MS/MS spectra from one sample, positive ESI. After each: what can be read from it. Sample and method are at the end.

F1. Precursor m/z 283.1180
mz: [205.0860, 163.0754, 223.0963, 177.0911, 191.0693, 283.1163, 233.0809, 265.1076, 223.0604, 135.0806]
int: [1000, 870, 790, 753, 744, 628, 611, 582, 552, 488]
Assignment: No confident match or formula. RT = 215 s

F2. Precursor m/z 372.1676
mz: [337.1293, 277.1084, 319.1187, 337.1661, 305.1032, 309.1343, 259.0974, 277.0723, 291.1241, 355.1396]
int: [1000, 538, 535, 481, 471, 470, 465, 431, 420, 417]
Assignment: C17H26NO8+; most likely C17H22O8 as [M+NH4]+. No structure assigned. (p = 0.94). RT = 215 s.
Peaks:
  259.0974 C15H15O4+
  277.0723 C14H13O6+ (loss of C3H13NO2)
  277.1084 C15H17O5+ (loss of C2H9NO3)
  291.1241 C16H19O5+ (loss of CH7NO3)
  305.1032 C16H17O6+ (loss of CH9NO2)
  309.1343 C16H21O6+ (loss of CH5NO2)
  319.1187 C17H19O6+ (loss of 2 H2O + NH3)
  337.1293 C17H21O7+ (loss of H2O + NH3)
  355.1396 C17H23O8+ (loss of NH3)

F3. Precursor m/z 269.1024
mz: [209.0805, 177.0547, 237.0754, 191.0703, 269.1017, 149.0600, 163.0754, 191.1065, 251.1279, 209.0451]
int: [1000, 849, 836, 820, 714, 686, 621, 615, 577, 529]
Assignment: Ion formula C13H17O6+; adduct and structure open. (p = 1.00). RT = 212 s.
Peaks:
  149.0600 C9H9O2+
  163.0754 C10H11O2+
  177.0547 C10H9O3+ (loss of C3H8O3)
  191.0703 C11H11O3+ (loss of C2H6O3)
  191.1065 C12H15O2+ (loss of CH2O4)
  209.0451 C10H9O5+ (loss of C3H8O)
  209.0805 C11H13O4+ (loss of C2H4O2)
  237.0754 C12H13O5+ (loss of CH4O)
  269.1017 C13H17O6+ precursor

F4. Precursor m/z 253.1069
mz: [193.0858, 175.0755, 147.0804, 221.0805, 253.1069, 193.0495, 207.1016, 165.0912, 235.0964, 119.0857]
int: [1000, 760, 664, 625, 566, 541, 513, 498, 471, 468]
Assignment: Ion formula C13H17O5+; adduct and structure open. (p = 1.00). RT = 215 s.
Peaks:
  119.0857 C9H11+
  147.0804 C10H11O+
  165.0912 C10H13O2+ (loss of C3H4O3)
  175.0755 C11H11O2+ (loss of C2H6O3)
  193.0495 C10H9O4+ (loss of C3H8O)
  193.0858 C11H13O3+ (loss of C2H4O2)
  207.1016 C12H15O3+ (loss of CH2O2)
  221.0805 C12H13O4+ (loss of CH4O)
  235.0964 C13H15O4+ (loss of H2O)
  253.1069 C13H17O5+ precursor

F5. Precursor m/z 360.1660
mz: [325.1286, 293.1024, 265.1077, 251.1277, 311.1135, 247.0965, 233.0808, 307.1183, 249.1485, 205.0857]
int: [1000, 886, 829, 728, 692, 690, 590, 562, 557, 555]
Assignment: C16H26NO8+; most likely C16H22O8 as [M+NH4]+. No structure assigned. (p = 0.95). RT = 217 s.
Peaks:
  233.0808 C13H13O4+
  247.0965 C14H15O4+
  249.1485 C15H21O3+
  251.1277 C14H19O4+
  265.1077 C14H17O5+ (loss of C2H9NO3)
  293.1024 C15H17O6+ (loss of CH9NO2)
  307.1183 C16H19O6+ (loss of 2 H2O + NH3)
  311.1135 C15H19O7+ (loss of CH7NO)
  325.1286 C16H21O7+ (loss of H2O + NH3)

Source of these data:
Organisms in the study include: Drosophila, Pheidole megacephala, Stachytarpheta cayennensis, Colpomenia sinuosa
Acquired on: Q Exactive
Method: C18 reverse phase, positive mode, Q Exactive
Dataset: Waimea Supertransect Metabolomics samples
